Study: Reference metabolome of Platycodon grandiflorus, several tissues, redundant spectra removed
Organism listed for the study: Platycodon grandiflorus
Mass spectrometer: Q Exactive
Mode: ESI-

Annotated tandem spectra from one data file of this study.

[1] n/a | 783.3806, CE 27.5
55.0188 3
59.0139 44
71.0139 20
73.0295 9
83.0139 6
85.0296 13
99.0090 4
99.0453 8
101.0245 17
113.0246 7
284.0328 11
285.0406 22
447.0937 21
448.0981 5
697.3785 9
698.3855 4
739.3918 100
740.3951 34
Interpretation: C39H59O16-; most likely C39H60O16 as [M-H]-. No structure assigned.
Peak formulas, by exact mass: 739.3918 C38H59O14- | 285.0406 C15H9O6- | 284.0328 C15H8O6-• | 113.0246 C5H5O3- | 101.0245 C4H5O3- | 99.0453 C5H7O2- | 85.0296 C4H5O2- | 83.0139 C4H3O2- | 73.0295 C3H5O2- | 71.0139 C3H3O2- | 59.0139 C2H3O2-

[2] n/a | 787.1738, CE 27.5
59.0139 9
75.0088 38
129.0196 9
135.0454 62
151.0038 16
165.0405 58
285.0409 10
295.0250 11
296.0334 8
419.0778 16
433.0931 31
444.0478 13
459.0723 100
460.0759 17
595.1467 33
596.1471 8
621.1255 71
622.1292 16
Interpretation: C36H35O20-; most likely C36H36O20 as [M-H]-. No structure assigned.
Peak formulas, by exact mass: 621.1255 C31H25O14- | 595.1467 C30H27O13- | 459.0723 C25H15O9- | 433.0931 C24H17O8- | 419.0778 C23H15O8- | 285.0409 C15H9O6- | 165.0405 C5H9O6- | 135.0454 C8H7O2- | 129.0196 C5H5O4- | 75.0088 C2H3O3- | 59.0139 C2H3O2-

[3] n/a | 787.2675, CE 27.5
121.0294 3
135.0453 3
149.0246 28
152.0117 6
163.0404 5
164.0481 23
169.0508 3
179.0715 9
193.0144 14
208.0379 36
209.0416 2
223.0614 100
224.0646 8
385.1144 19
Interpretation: Composition C35H47O20-; not identified further.
Peak formulas, by exact mass: 385.1144 C17H21O10- | 223.0614 C11H11O5- | 208.0379 C10H8O5-• | 193.0144 C9H5O5- | 179.0715 C10H11O3- | 164.0481 C9H8O3-• | 163.0404 C9H7O3- | 149.0246 C8H5O3-

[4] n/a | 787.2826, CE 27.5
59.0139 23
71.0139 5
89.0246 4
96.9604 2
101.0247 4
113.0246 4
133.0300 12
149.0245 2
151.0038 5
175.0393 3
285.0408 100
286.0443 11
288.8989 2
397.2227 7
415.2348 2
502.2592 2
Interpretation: Unknown.

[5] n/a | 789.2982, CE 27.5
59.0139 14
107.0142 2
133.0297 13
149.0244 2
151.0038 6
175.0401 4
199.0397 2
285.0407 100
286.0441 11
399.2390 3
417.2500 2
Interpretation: No confident match or formula.

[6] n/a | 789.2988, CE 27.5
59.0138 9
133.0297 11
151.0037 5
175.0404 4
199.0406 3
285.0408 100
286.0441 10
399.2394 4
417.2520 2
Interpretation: Unknown.

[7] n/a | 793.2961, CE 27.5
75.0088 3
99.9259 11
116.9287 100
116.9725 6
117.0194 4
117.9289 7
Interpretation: Unassigned.

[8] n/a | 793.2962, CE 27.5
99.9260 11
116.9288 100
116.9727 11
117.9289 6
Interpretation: Unassigned.

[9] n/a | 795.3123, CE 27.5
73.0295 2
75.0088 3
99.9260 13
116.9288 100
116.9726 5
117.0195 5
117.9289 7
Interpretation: Unknown.

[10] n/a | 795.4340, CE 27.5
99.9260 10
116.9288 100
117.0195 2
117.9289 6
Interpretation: No annotation.

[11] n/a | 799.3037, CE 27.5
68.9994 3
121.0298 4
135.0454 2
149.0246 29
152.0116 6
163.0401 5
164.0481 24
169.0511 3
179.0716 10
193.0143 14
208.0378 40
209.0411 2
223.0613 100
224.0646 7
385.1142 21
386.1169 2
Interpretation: Unknown.

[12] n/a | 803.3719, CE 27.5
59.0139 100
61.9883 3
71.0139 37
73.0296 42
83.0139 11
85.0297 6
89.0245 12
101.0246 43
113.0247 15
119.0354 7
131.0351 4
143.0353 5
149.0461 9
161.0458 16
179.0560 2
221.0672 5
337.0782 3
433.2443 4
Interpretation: Composition C38H59O18-; not identified further.
Peak formulas, by exact mass: 221.0672 C8H13O7- | 161.0458 C6H9O5- | 149.0461 C5H9O5- | 143.0353 C6H7O4- | 119.0354 C4H7O4- | 113.0247 C5H5O3- | 101.0246 C4H5O3- | 89.0245 C3H5O3- | 85.0297 C4H5O2- | 83.0139 C4H3O2- | 73.0296 C3H5O2- | 71.0139 C3H3O2- | 59.0139 C2H3O2-

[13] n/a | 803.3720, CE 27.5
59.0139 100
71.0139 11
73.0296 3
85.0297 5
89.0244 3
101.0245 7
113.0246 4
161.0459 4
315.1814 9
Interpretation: Composition C38H59O18-; not identified further.
Peak formulas, by exact mass: 315.1814 C16H27O6- | 161.0459 C6H9O5- | 113.0246 C5H5O3- | 101.0245 C4H5O3- | 85.0297 C4H5O2- | 71.0139 C3H3O2- | 59.0139 C2H3O2-

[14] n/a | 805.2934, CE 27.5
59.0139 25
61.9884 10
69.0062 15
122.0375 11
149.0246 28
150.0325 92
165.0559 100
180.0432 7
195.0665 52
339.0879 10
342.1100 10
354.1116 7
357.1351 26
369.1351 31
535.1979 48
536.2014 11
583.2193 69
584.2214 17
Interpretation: Composition C39H49O18-; not identified further.
Peak formulas, by exact mass: 583.2193 C31H35O11- | 535.1979 C30H31O9- | 369.1351 C21H21O6- | 357.1351 C20H21O6- | 339.0879 C19H15O6- | 195.0665 C10H11O4- | 165.0559 C9H9O3- | 150.0325 C8H6O3-• | 149.0246 C8H5O3- | 122.0375 C7H6O2-• | 59.0139 C2H3O2-

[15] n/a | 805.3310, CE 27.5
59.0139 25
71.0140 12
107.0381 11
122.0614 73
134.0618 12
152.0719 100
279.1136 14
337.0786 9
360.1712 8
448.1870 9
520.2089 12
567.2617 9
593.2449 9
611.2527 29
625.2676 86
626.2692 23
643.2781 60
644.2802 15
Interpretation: C41H49N4O13-; most likely C41H50N4O13 as [M-H]-. No structure assigned. Class: Tetrapyrroles and derivatives.
Peak formulas, by exact mass: 593.2449 C39H33N2O4- | 520.2089 C28H30N3O7- | 152.0719 C8H10NO2- | 134.0618 C8H8NO- | 122.0614 C7H8NO- | 107.0381 C6H5NO-• | 71.0140 C3H3O2- | 59.0139 C2H3O2-
Candidates for C41H50N4O13 [M-H]-, with the chance of each: C=CC1=C(C)C(Cc2[nH]c(C3c4[nH]c(Cc5[nH]c(C=O)c(C)c5CCOC5OC(CO)C(O)C(O)C5O)c(C)c4C(=O)C3C(=O)OC)c(CCC(=O)O)c2C)NC1=O, p=8% | C=CC1=C(C)C(Cc2[nH]c(C3c4[nH]c(Cc5[nH]c(C=O)c(C)c5CCO)c(C)c4C(=O)C3C(=O)OC)c(CCC(=O)OC3OC(CO)C(O)C(O)C3O)c2C)NC1=O (in silico), p=3% | not listed, p=89%

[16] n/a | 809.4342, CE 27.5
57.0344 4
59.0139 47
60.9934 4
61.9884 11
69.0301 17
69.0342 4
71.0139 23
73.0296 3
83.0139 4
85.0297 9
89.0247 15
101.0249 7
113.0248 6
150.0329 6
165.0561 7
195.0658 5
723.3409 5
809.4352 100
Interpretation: Composition C42H65O15-; not identified further.
Peak formulas, by exact mass: 809.4352 C42H65O15- (precursor) | 195.0658 C10H11O4- | 165.0561 C9H9O3- | 150.0329 C8H6O3-• | 113.0248 C5H5O3- | 101.0249 C4H5O3- | 89.0247 C3H5O3- | 85.0297 C4H5O2- | 83.0139 C4H3O2- | 73.0296 C3H5O2- | 71.0139 C3H3O2- | 69.0342 C4H5O- | 60.9934 CHO3- | 59.0139 C2H3O2- | 57.0344 C3H5O-

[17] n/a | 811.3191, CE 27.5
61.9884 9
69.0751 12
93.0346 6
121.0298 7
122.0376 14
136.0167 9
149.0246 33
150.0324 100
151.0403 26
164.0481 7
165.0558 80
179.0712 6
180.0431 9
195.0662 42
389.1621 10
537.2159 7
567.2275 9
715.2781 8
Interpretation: C42H51O16-; most likely C42H52O16 as [M-H]-. No structure assigned.
Peak formulas, by exact mass: 715.2781 C40H43O12- | 537.2159 C30H33O9- | 389.1621 C21H25O7- | 195.0662 C10H11O4- | 179.0712 C10H11O3- | 165.0558 C9H9O3- | 151.0403 C8H7O3- | 150.0324 C8H6O3-• | 149.0246 C8H5O3- | 122.0376 C7H6O2-• | 121.0298 C7H5O2- | 93.0346 C6H5O-

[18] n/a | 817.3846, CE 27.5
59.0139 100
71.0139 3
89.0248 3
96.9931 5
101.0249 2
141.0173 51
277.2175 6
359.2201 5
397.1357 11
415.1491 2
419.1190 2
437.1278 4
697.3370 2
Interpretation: Unassigned.

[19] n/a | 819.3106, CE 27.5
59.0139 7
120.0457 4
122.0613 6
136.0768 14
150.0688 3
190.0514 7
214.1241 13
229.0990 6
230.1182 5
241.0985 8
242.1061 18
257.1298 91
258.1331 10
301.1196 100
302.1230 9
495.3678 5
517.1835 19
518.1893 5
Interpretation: C41H47N4O14-; most likely C41H48N4O14 as [M-H]-. No structure assigned. Class: Tetrapyrroles and derivatives.
Peak formulas, by exact mass: 517.1835 C25H29N2O10- | 301.1196 C16H17N2O4- | 257.1298 C15H17N2O2- | 242.1061 C14H14N2O2-• | 241.0985 C14H13N2O2- | 229.0990 C13H13N2O2- | 214.1241 C14H16NO- | 190.0514 C10H8NO3- | 136.0768 C8H10NO- | 122.0613 C7H8NO- | 59.0139 C2H3O2-
Candidates for C41H48N4O14 [M-H]-, with the chance of each: COC(=O)C1C(=O)c2c([nH]c(Cc3[nH]c(C=O)c(C)c3CCOC3OC(CO)C(O)C(O)C3O)c2C)C1c1[nH]c(C=C2NC(=O)C(C3CO3)=C2C)c(C)c1CCC(=O)O (in silico), p=11% | not listed, p=89%

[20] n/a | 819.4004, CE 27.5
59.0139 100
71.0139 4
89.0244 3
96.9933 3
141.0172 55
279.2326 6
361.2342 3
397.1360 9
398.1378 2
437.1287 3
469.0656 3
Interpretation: Not annotated.

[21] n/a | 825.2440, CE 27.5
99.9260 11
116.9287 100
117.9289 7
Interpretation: Unknown.

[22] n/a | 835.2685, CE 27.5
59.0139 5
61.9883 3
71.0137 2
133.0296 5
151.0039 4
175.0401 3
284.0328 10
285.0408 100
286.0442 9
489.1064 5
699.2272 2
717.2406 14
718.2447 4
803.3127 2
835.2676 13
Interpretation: Unknown.

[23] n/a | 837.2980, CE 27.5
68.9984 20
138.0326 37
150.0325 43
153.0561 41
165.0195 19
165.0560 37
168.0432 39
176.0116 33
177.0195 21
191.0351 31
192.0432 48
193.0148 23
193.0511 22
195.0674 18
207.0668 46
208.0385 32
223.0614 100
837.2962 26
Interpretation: Composition C43H49O17-; not identified further.
Peak formulas, by exact mass: 837.2962 C43H49O17- (precursor) | 223.0614 C11H11O5- | 208.0385 C10H8O5-• | 207.0668 C11H11O4- | 195.0674 C10H11O4- | 193.0511 C10H9O4- | 193.0148 C9H5O5- | 192.0432 C10H8O4-• | 191.0351 C10H7O4- | 177.0195 C9H5O4- | 168.0432 C8H8O4-• | 165.0560 C9H9O3- | 165.0195 C8H5O4- | 153.0561 C8H9O3- | 150.0325 C8H6O3-• | 138.0326 C7H6O3-• | 68.9984 C3HO2-

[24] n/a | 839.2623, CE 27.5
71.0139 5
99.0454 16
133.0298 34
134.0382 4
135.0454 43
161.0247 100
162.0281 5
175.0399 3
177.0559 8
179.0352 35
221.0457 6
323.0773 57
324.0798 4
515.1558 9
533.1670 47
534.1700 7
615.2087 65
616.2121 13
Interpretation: Composition C38H47O21-; not identified further.
Peak formulas, by exact mass: 615.2087 C31H35O13- | 533.1670 C26H29O12- | 515.1558 C26H27O11- | 323.0773 C15H15O8- | 221.0457 C11H9O5- | 179.0352 C9H7O4- | 177.0559 C10H9O3- | 161.0247 C9H5O3- | 135.0454 C8H7O2- | 133.0298 C8H5O2- | 99.0454 C5H7O2- | 71.0139 C3H3O2-

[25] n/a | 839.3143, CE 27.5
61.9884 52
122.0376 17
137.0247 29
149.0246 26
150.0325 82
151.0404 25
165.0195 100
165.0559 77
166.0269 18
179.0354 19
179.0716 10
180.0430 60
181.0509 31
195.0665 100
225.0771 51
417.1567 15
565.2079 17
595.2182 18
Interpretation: Composition C43H51O17-; not identified further. Class: Furanoid lignans.
Peak formulas, by exact mass: 595.2182 C32H35O11- | 565.2079 C31H33O10- | 417.1567 C22H25O8- | 225.0771 C11H13O5- | 195.0665 C10H11O4- | 181.0509 C9H9O4- | 180.0430 C9H8O4-• | 179.0716 C10H11O3- | 179.0354 C9H7O4- | 166.0269 C8H6O4-• | 165.0559 C9H9O3- | 165.0195 C8H5O4- | 151.0404 C8H7O3- | 150.0325 C8H6O3-• | 149.0246 C8H5O3- | 137.0247 C7H5O3- | 122.0376 C7H6O2-•

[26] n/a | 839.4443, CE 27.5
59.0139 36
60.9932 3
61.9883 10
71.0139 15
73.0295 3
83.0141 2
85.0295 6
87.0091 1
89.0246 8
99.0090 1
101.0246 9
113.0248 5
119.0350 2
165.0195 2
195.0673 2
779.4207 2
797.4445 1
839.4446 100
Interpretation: Composition C43H67O16-; not identified further.
Peak formulas, by exact mass: 839.4446 C43H67O16- (precursor) | 195.0673 C10H11O4- | 165.0195 C8H5O4- | 119.0350 C4H7O4- | 113.0248 C5H5O3- | 101.0246 C4H5O3- | 89.0246 C3H5O3- | 85.0295 C4H5O2- | 83.0141 C4H3O2- | 73.0295 C3H5O2- | 71.0139 C3H3O2- | 60.9932 CHO3- | 59.0139 C2H3O2-

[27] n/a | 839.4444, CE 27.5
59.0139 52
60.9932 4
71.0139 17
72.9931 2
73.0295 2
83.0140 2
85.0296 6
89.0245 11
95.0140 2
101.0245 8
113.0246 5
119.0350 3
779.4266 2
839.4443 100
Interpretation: C43H67O16-; most likely C43H68O16 as [M-H]-. No structure assigned.
Peak formulas, by exact mass: 839.4443 C43H67O16- (precursor) | 779.4266 C41H63O14- | 119.0350 C4H7O4- | 113.0246 C5H5O3- | 101.0245 C4H5O3- | 89.0245 C3H5O3- | 85.0296 C4H5O2- | 83.0140 C4H3O2- | 71.0139 C3H3O2- | 60.9932 CHO3- | 59.0139 C2H3O2-

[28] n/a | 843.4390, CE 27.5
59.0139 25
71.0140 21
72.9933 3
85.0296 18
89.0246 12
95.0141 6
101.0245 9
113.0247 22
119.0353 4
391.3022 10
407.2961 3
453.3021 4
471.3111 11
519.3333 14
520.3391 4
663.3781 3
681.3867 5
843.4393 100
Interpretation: C42H67O17-; most likely C42H68O17 as [M-H]-. No structure assigned.
Peak formulas, by exact mass: 843.4393 C42H67O17- (precursor) | 681.3867 C36H57O12- | 663.3781 C36H55O11- | 519.3333 C30H47O7- | 453.3021 C29H41O4- | 407.2961 C28H39O2- | 391.3022 C28H39O- | 119.0353 C4H7O4- | 113.0247 C5H5O3- | 101.0245 C4H5O3- | 95.0141 C5H3O2- | 89.0246 C3H5O3- | 85.0296 C4H5O2- | 72.9933 C2HO3- | 71.0140 C3H3O2- | 59.0139 C2H3O2-

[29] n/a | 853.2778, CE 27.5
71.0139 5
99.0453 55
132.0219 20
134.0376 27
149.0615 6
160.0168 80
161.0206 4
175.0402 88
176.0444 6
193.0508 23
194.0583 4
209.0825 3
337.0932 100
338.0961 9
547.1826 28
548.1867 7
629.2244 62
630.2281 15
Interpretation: Composition C39H49O21-; not identified further.
Peak formulas, by exact mass: 629.2244 C32H37O13- | 547.1826 C27H31O12- | 337.0932 C16H17O8- | 193.0508 C10H9O4- | 175.0402 C10H7O3- | 149.0615 C9H9O2- | 134.0376 C8H6O2-• | 99.0453 C5H7O2- | 71.0139 C3H3O2-
